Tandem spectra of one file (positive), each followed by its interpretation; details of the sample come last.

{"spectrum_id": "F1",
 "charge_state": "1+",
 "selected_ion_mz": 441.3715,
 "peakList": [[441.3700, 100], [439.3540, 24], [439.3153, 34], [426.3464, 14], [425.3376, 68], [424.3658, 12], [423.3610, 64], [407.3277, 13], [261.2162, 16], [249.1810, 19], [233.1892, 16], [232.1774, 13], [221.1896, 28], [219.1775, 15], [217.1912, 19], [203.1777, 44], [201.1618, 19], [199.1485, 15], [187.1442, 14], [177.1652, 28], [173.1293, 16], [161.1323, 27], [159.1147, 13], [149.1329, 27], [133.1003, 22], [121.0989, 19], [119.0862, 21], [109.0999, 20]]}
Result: Composition C30H49O2+; not identified further. Eluted at 462 s.
Assigned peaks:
m/z 441.3700 C30H49O2+ precursor
m/z 425.3376 C29H45O2+ loss of CH4
m/z 423.3610 C30H47O+ loss of H2O
m/z 407.3277 C29H43O+ loss of CH6O
m/z 233.1892 C16H25O+
m/z 221.1896 C15H25O+
m/z 203.1777 C15H23+
m/z 201.1618 C15H21+
m/z 199.1485 C15H19+
m/z 161.1323 C12H17+
m/z 159.1147 C12H15+
m/z 149.1329 C11H17+
m/z 133.1003 C10H13+
m/z 119.0862 C9H11+
m/z 109.0999 C8H13+

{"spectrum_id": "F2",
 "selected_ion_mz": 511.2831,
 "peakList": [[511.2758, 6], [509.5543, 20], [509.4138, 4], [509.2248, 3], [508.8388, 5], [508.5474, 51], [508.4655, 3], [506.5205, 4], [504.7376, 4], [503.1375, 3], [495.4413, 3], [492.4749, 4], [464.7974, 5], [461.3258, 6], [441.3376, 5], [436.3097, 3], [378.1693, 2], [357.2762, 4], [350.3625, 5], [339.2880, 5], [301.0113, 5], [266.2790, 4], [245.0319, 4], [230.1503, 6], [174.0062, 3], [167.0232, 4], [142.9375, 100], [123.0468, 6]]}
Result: No confident match or formula. Eluted at 778 s.

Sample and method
Organism: Mus musculus
MS platform: maXis
Strain: C57Bl/6
Antibiotics: none
Method: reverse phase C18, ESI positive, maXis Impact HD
Treatment: normal chow diet
Time: 2 months
Material: feces
Extract: ethanol-water (9:1)
Data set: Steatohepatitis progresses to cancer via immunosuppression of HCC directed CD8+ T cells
